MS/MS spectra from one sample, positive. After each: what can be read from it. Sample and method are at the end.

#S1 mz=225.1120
[111.045,"7"[C6H7O2+] 117.071,"7"[C9H9+] 118.072,"10" 119.085,"71"[C9H11+] 120.084,"8" 121.060,"6" 125.060,"14"[C7H9O2+] 128.059,"6" 135.118,"10"[C10H15+ (C2H2O4 lost)] 137.097,"39"[C9H13O+ (C3H4O3 lost)] 147.079,"9"[C10H11O+ (C2H6O3 lost)] 148.080,"9" 149.098,"17" 151.093,"6" 151.109,"8" 161.096,"44"[C11H13O+ (CH2O2 + H2O lost)] 162.105,"13" 164.068,"6" 165.059,"7" 165.091,"100"[C10H13O2+ (C2H4O2 lost)] 166.089,"8" 171.083,"7" 172.076,"6" 178.130,"7" 179.107,"91"[C11H15O2+ (CH2O2 lost)] 180.083,"7" 180.110,"18" 189.092,"37"[C12H13O2+ (2 H2O lost)] 191.104,"13" 198.125,"10" 207.101,"59"[C12H15O3+ (H2O lost)] 207.147,"7" 209.120,"17" 210.071,"8" 210.249,"6" 225.111,"35"[C12H17O4+ (precursor)]]
Interpretation: Ion formula C12H17O4+; adduct and structure open. RT 2.2 min.

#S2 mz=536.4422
[84.081,"2"[C5H10N+] 86.097,"5"[C5H12N+] 102.054,"2"[C4H8NO2+] 120.083,"4" 129.103,"2"[C6H13N2O+] 147.112,"3"[C6H15N2O2+] 159.076,"2"[C6H11N2O3+] 159.113,"4"[C7H15N2O2+] 168.078,"3" 198.077,"2"[C9H12NO4+] 199.152,"3" 233.114,"2" 242.081,"2" 295.104,"2" 313.124,"2" 313.154,"2" 324.186,"2" 372.240,"2" 435.251,"3" 447.361,"2" 448.342,"31"[C27H46NO4+ (C4H12N2 lost)] 449.347,"7" 458.210,"2" 480.246,"2" 481.272,"2" 497.284,"2" 511.738,"2" 516.404,"2" 519.417,"12"[C31H55N2O4+ (NH3 lost)] 520.424,"4" 521.298,"2" 533.276,"4" 533.964,"2" 534.274,"18" 534.428,"4" 536.441,"100"[C31H58N3O4+ (precursor)]]
Interpretation: Ion formula C31H58N3O4+; adduct and structure open. RT 3.0 min.

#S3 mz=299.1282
[80.060,"9" 84.083,"8" 116.063,"13" 133.065,"60"[C9H9O+] 137.059,"10"[C8H9O2+] 138.065,"7" 145.066,"19"[C10H9O+] 160.052,"7" 161.092,"10" 179.075,"31" 180.104,"11" 187.075,"30"[C12H11O2+] 200.087,"7" 202.130,"8" 205.085,"14"[C12H13O3+ (C6H6O lost)] 209.818,"8" 213.123,"8" 215.151,"8" 221.064,"9" 236.116,"8" 237.094,"10" 238.062,"8" 239.109,"10" 244.059,"7" 250.138,"8" 253.128,"8" 253.190,"10" 267.154,"7" 280.108,"8" 280.196,"12" 281.118,"100"[C18H17O3+ (H2O lost)] 282.122,"17" 283.123,"18" 283.166,"7" 288.147,"7" 297.180,"11"]
Interpretation: Ion formula C18H19O4+; adduct and structure open. RT 2.8 min.
Possible structures for C18H18O4 [M+H]+ (probability): 0.25 Enterolactone, O=C1OCC(Cc2cccc(O)c2)C1Cc1cccc(O)c1; 0.75 other

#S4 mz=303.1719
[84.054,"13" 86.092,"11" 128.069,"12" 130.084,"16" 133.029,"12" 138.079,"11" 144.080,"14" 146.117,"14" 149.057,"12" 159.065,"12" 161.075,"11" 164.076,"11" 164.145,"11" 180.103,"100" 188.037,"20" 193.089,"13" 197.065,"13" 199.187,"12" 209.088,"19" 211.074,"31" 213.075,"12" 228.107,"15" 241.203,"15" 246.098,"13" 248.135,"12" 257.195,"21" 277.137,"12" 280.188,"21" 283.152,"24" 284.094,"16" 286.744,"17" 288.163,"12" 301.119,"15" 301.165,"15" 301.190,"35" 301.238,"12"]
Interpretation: No confident match or formula. RT 2.4 min.

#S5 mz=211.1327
[86.094,"3" 106.012,"5" 109.067,"3" 111.083,"5" 113.061,"4" 119.086,"4"[C9H11+ (C3H8O3 lost)] 125.058,"6" 125.986,"6" 128.074,"3" 131.086,"4"[C10H11+ (C2H8O3 lost)] 133.101,"29"[C10H13+ (C2H6O3 lost)] 134.109,"3" 135.125,"5" 136.041,"3" 137.085,"4" 143.066,"4" 144.001,"9" 147.120,"6" 151.082,"5" 151.111,"27"[C10H15O+ (C2H4O2 lost)] 155.070,"13"[C8H11O3+ (C4H8 lost)] 157.102,"4"[C12H13+ (3 H2O lost)] 164.070,"7" 165.127,"13"[C11H17O+ (CH2O2 lost)] 175.110,"15"[C12H15O+ (2 H2O lost)] 178.115,"4" 178.993,"4" 187.089,"5" 189.115,"5" 190.120,"5" 191.115,"4" 193.094,"4" 193.123,"47"[C12H17O2+ (H2O lost)] 193.199,"3" 194.122,"3" 211.132,"100"[C12H19O3+ (precursor)]]
Interpretation: Ion formula C12H19O3+; adduct and structure open. RT 2.0 min.

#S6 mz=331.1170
[81.069,"6"[C6H9+] 95.045,"5" 149.058,"5" 178.086,"5" 181.069,"9" 182.068,"7" 183.078,"9" 206.071,"5" 210.064,"10" 211.074,"14"[C14H11O2+] 225.092,"30"[C15H13O2+] 226.094,"4" 237.095,"5" 253.084,"45"[C16H13O3+ (C2H6O3 lost)] 254.088,"4" 259.088,"4" 267.103,"24"[C17H15O3+ (CH2O2 + H2O lost)] 271.052,"5" 271.096,"39"[C16H15O4+ (C2H4O2 lost)] 271.176,"4" 272.103,"5" 275.219,"5" 277.083,"15" 283.174,"5" 293.211,"4" 295.097,"100"[C18H15O4+ (2 H2O lost)] 296.098,"18" 304.115,"4" 309.175,"4" 313.051,"5" 313.108,"44"[C18H17O5+ (H2O lost)] 314.112,"11" 323.232,"4" 329.112,"5" 329.182,"5" 329.227,"8"]
Interpretation: Ion C18H19O6+, likely [M+H]+ of C18H18O6; structure open. RT 3.0 min.
Possible structures for C18H18O6 [M+H]+ (probability): 0.31 O=C(O)CCc1ccc(O)c(-c2cc(CCC(=O)O)ccc2O)c1; 0.06 CC(=CC(=O)O)c1cc(C(C)=CC(=O)O)cc(C(C)=CC(=O)O)c1; 0.04 CC(=Cc1cc(C=C(C)C(=O)O)cc(C=C(C)C(=O)O)c1)C(=O)O; 0.59 other

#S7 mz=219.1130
[84.083,"8" 86.091,"6" 101.071,"9"[C4H9N2O+] 112.085,"5" 115.087,"8"[C5H11N2O+] 116.054,"8" 120.081,"5"[C8H10N+ (C4H5NO2 lost)] 130.063,"5" 132.082,"34" 135.070,"6" 138.101,"5" 142.066,"13"[C10H8N+ (C2H7NO2 lost)] 143.074,"15" 144.048,"18" 145.035,"5" 158.098,"9" 159.091,"8"[C10H11N2+ (C2H4O2 lost)] 160.075,"100"[C10H10NO+ (C2H5NO lost)] 162.991,"6" 168.079,"5" 170.060,"9"[C11H8NO+ (CH7NO lost)] 171.073,"7" 172.111,"6" 181.073,"6" 192.034,"5" 195.130,"7" 196.065,"8" 196.138,"6" 197.113,"7" 197.140,"6" 200.134,"9" 201.100,"13" 202.087,"61"[C12H12NO2+ (NH3 lost)] 203.089,"27" 204.092,"6" 219.113,"32"[C12H15N2O2+ (precursor)]]
Interpretation: Ion C12H15N2O2+, likely [M+H]+ of C12H14N2O2; structure open. Class: Indoles and derivatives. RT 2.0 min.
Possible structures for C12H14N2O2 [M+H]+ (probability): 0.31 2-(1H-indol-3-ylmethylamino)propanoic acid, CC(NCc1c[nH]c2ccccc12)C(=O)O; 0.69 other

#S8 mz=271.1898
[95.085,"5"[C7H11+] 107.086,"4" 109.102,"5"[C8H13+] 119.086,"5"[C9H11+] 121.104,"4" 123.117,"7"[C9H15+] 133.103,"3" 145.102,"3" 147.043,"4" 149.133,"3" 163.147,"6"[C12H19+] 173.132,"6"[C13H17+ (C2H10O4 lost)] 175.148,"3" 205.158,"5"[C14H21O+ (CH6O3 lost)] 217.158,"12"[C15H21O+ (3 H2O lost)] 223.169,"68"[C14H23O2+ (CH4O2 lost)] 224.170,"6" 235.170,"100"[C15H23O2+ (2 H2O lost)] 236.173,"14" 241.177,"7" 253.179,"40"[C15H25O3+ (H2O lost)] 254.183,"7" 271.190,"3"[C15H27O4+ (precursor)]]
Interpretation: Ion C15H27O4+, likely [M+H]+ of C15H26O4; structure open. RT 2.1 min.

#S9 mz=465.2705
[84.082,"4"[C5H10N+] 86.096,"5"[C5H12N+] 110.073,"5" 120.081,"17"[C8H10N+] 129.101,"6" 132.103,"7" 136.077,"100"[C8H10NO+] 137.079,"9" 151.082,"4" 152.071,"4" 159.091,"8"[C10H11N2+] 173.128,"4"[C8H17N2O2+] 194.087,"4" 207.112,"76"[C11H15N2O2+] 208.120,"6" 231.139,"4"[C15H19O2+] 231.169,"70"[C11H23N2O3+] 232.175,"9" 235.107,"69"[C12H15N2O3+] 235.145,"12"[C13H19N2O2+] 236.113,"11" 249.120,"4"[C8H17N4O5+] 305.174,"4" 331.170,"4" 334.176,"47"[C17H24N3O4+] 335.182,"11" 349.186,"4" 358.164,"4" 408.186,"4" 420.164,"4" 445.174,"4" 447.248,"7" 462.200,"4" 463.186,"5" 463.238,"12" 465.266,"45"[C23H37N4O6+ (precursor)]]
Interpretation: Ion C23H37N4O6+, likely [M+H]+ of C23H36N4O6; structure open. RT 2.3 min.

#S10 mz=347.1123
[147.046,"4" 167.086,"4" 177.070,"4" 189.054,"9"[C11H9O3+] 195.080,"19"[C14H11O+] 219.078,"4" 223.075,"25"[C15H11O2+] 224.077,"3" 237.092,"6"[C16H13O2+] 241.085,"32"[C15H13O3+] 265.086,"11"[C17H13O3+ (CH6O4 lost)] 266.090,"3" 269.081,"9"[C16H13O4+ (C2H6O3 lost)] 283.096,"96"[C17H15O4+ (CH2O2 + H2O lost)] 284.100,"13" 293.077,"7" 301.107,"9"[C17H17O5+ (CH2O2 lost)] 311.091,"100"[C18H15O5+ (2 H2O lost)] 312.095,"20" 329.102,"24"[C18H17O6+ (H2O lost)] 330.100,"6"]
Interpretation: Ion C18H19O7+, likely [M+H]+ of C18H18O7; structure open. RT 2.7 min.

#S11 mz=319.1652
[81.070,"4"[C6H9+] 107.072,"4"[C4H11O3+] 120.083,"4" 124.078,"4" 132.081,"4"[C9H10N+] 134.061,"16"[C8H8NO+] 135.045,"4" 135.069,"7" 136.077,"4" 138.090,"7"[C8H12NO+] 147.056,"4" 147.080,"3" 148.075,"72"[C9H10NO+] 154.067,"3" 166.029,"3" 166.087,"100"[C9H12NO2+] 167.089,"11" 176.071,"14"[C10H10NO2+] 194.080,"77"[C10H12NO3+] 195.086,"5" 247.170,"4"[C16H23O2+ (CN2O2 lost)] 259.055,"3" 259.140,"6" 272.173,"4" 273.160,"24"[C16H21N2O2+ (CH2O2 lost)] 274.162,"4" 291.168,"15" 299.124,"3" 301.107,"3" 301.153,"77"[C17H21N2O3+ (H2O lost)] 302.162,"9" 303.153,"6" 304.119,"4" 317.150,"5" 317.189,"4" 319.166,"85"[C17H23N2O4+ (precursor)]]
Interpretation: Ion C17H23N2O4+, likely [M+H]+ of C17H22N2O4; structure open. RT 3.2 min.

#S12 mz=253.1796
[79.053,"5"[C6H7+] 81.071,"9"[C6H9+] 93.074,"5" 95.086,"14"[C7H11+] 107.086,"12"[C8H11+] 109.100,"6"[C8H13+] 116.070,"4" 119.085,"18"[C9H11+] 121.066,"6"[C8H9O+] 122.105,"4" 123.117,"9"[C9H15+] 133.101,"6"[C10H13+] 135.118,"15"[C10H15+] 147.118,"5" 161.137,"8" 163.145,"8" 175.114,"4" 175.149,"14"[C13H19+ (C2H6O3 lost)] 177.127,"7"[C12H17O+ (C3H8O2 lost)] 181.078,"4" 191.142,"28"[C13H19O+ (C2H6O2 lost)] 192.147,"5" 199.149,"5"[C15H19+ (3 H2O lost)] 205.158,"9"[C14H21O+ (CH4O2 lost)] 207.111,"6" 210.100,"4" 217.158,"11"[C15H21O+ (2 H2O lost)] 218.165,"7" 223.170,"48"[C14H23O2+ (CH2O lost)] 224.174,"7" 225.095,"4" 228.108,"5" 235.169,"100"[C15H23O2+ (H2O lost)] 236.036,"6" 236.175,"21" 253.180,"55"[C15H25O3+ (precursor)]]
Interpretation: Ion formula C15H25O3+; adduct and structure open. RT 2.1 min.

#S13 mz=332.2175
[82.066,"4" 84.081,"10"[C5H10N+] 86.097,"24"[C5H12N+] 116.070,"4" 123.046,"8" 128.110,"4" 132.102,"11"[C6H14NO2+] 137.059,"4" 147.043,"3" 149.059,"5"[C9H9O2+] 151.075,"4" 161.057,"4" 166.092,"3" 173.100,"6" 173.128,"91"[C8H17N2O2+] 174.133,"6" 178.085,"3" 182.091,"4" 183.116,"3" 201.123,"100"[C9H17N2O3+] 202.122,"11"[C13H16NO+] 240.107,"4" 245.187,"6"[C12H25N2O3+ (C3H5NO2 lost)] 255.068,"4" 280.138,"3" 283.094,"4" 295.100,"3" 296.100,"4" 330.111,"4" 330.150,"3" 330.179,"4" 330.214,"4" 330.650,"4" 332.214,"27"]
Interpretation: Ion C15H30N3O5+, likely [M+H]+ of C15H29N3O5; structure open. Class: Carboxylic acids and derivatives. RT 2.2 min.
Possible structures for C15H29N3O5 [M+H]+ (probability): 0.23 Ser-Leu-Leu, CC(C)CC(NC(=O)C(CC(C)C)NC(=O)C(N)CO)C(=O)O; 0.09 Ser-Leu-Ile, CCC(C)C(NC(=O)C(CC(C)C)NC(=O)C(N)CO)C(=O)O; 0.07 Ser-Ile-Leu, CCC(C)C(NC(=O)C(N)CO)C(=O)NC(CC(C)C)C(=O)O; 0.05 Ser-Ile-Ile, CCC(C)C(NC(=O)C(NC(=O)C(N)CO)C(C)CC)C(=O)O; 0.56 other

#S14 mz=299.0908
[84.082,"8" 107.049,"100"[C7H7O+] 116.081,"9" 121.100,"8" 123.042,"7" 129.068,"7" 131.085,"11"[C10H11+] 133.067,"7" 133.105,"13" 136.083,"8" 161.063,"16" 165.071,"11"[C13H9+] 169.094,"10" 192.908,"10" 193.054,"22" 204.153,"9" 225.087,"11" 237.117,"8" 239.068,"17"[C15H11O3+ (C2H4O2 lost)] 242.177,"10" 253.080,"30" 254.087,"12" 263.160,"10" 266.160,"8" 271.063,"8" 276.156,"8" 281.081,"50"[C17H13O4+ (H2O lost)] 281.192,"17" 282.079,"9" 285.855,"8" 286.880,"8" 287.787,"8" 292.196,"8" 293.183,"12" 297.166,"9" 299.092,"97"[C17H15O5+ (precursor)]]
Interpretation: Ion formula C17H15O5+; adduct and structure open. RT 3.1 min.

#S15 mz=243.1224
[86.097,"5" 119.085,"22"[C9H11+] 125.060,"5"[C7H9O2+] 133.101,"6"[C10H13+] 137.097,"18"[C9H13O+] 146.117,"8" 161.096,"20"[C11H13O+ (CH6O4 lost)] 165.089,"35" 166.094,"8" 179.106,"53"[C11H15O2+ (CH2O2 + H2O lost)] 180.109,"5" 189.091,"8"[C12H13O2+ (3 H2O lost)] 190.099,"3" 207.102,"28"[C12H15O3+ (2 H2O lost)] 208.105,"5" 224.072,"3" 225.113,"100"[C12H17O4+ (H2O lost)] 226.115,"7" 227.124,"5" 243.123,"15"[C12H19O5+ (precursor)]]
Interpretation: Ion C12H19O5+, likely [M+H]+ of C12H18O5; structure open. RT 2.2 min.
Possible structures for C12H18O5 [M+H]+ (probability): 0.10 O=C(O)CCC12CCCCC1(O)OC(=O)CC2; 0.09 O=C(O)CCC1(CCC(=O)O)CCCCC1=O; 0.07 O=C(O)CCCCC1C(=O)CCC1CC(=O)O (in silico); 0.05 CC1CCC(CC(=O)O)C(CCC(=O)O)C1=O; 0.04 3-[3-(2-carboxyethyl)-2-oxocyclohexyl]propanoic acid, O=C(O)CCC1CCCC(CCC(=O)O)C1=O; 0.65 other

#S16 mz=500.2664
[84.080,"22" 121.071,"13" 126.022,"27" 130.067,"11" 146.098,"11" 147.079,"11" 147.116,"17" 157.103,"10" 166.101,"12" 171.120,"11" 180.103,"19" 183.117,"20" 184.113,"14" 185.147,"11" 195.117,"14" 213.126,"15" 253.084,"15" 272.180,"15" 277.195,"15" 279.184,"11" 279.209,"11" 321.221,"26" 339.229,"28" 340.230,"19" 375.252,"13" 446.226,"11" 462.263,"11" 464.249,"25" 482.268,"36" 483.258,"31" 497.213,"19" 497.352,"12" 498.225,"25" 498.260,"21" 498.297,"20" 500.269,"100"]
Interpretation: Unknown. RT 3.2 min.

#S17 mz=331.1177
[86.099,"5" 123.043,"28"[C7H7O2+] 143.119,"13" 149.060,"100"[C9H9O2+] 150.067,"4" 159.091,"4" 161.058,"17" 162.061,"3" 165.056,"10"[C9H9O3+] 197.130,"3" 230.141,"3" 249.089,"5"[C17H13O2+ (CH6O4 lost)] 283.124,"4" 285.128,"3" 291.150,"4" 295.096,"17"[C18H15O4+ (2 H2O lost)] 313.059,"3" 313.106,"77"[C18H17O5+ (H2O lost)] 314.110,"10" 329.116,"6" 329.157,"5" 329.202,"6" 331.117,"67"[C18H19O6+ (precursor)]]
Interpretation: Ion C18H19O6+, likely [M+H]+ of C18H18O6; structure open. Class: Furanoid lignans. RT 2.4 min.
Possible structures for C18H18O6 [M+H]+ (probability): 0.13 3,4-bis[(3,4-dihydroxyphenyl)methyl]oxolan-2-one, O=C1OCC(Cc2ccc(O)c(O)c2)C1Cc1ccc(O)c(O)c1; 0.06 O=C1OCC(Cc2cc(O)cc(O)c2)C1Cc1cc(O)cc(O)c1 (in silico); 0.81 other

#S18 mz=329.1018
[84.081,"6" 147.044,"6"[C9H7O2+] 149.060,"5"[C9H9O2+] 165.071,"8"[C13H9+] 166.073,"6" 177.062,"7" 195.081,"29"[C14H11O+] 197.023,"6" 199.050,"5" 205.047,"5" 211.040,"6"[C13H7O3+] 213.092,"7"[C14H13O2+] 214.088,"5" 223.075,"24"[C15H11O2+] 224.080,"8" 241.085,"27"[C15H13O3+ (C3H4O3 lost)] 242.087,"6" 245.180,"6" 251.071,"11"[C16H11O3+ (C2H6O3 lost)] 265.086,"24"[C17H13O3+ (CH2O2 + H2O lost)] 267.111,"6" 269.080,"20"[C16H13O4+ (C2H4O2 lost)] 283.096,"100"[C17H15O4+ (CH2O2 lost)] 284.112,"10" 288.088,"5" 291.196,"7" 295.187,"7" 299.070,"5" 309.091,"7" 310.216,"7" 311.090,"79"[C18H15O5+ (H2O lost)] 312.089,"13" 327.113,"5" 327.138,"12" 327.210,"7" 329.100,"30"[C18H17O6+ (precursor)]]
Interpretation: Ion formula C18H17O6+; adduct and structure open. RT 2.7 min.

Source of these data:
Organism or sample type: Mus musculus
Acquired on: maXis
Preparation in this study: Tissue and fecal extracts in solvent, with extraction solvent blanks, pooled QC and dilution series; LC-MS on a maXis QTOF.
This injection: material: cecum; treatment: control with PIC
Title: CalTech murine model autism study
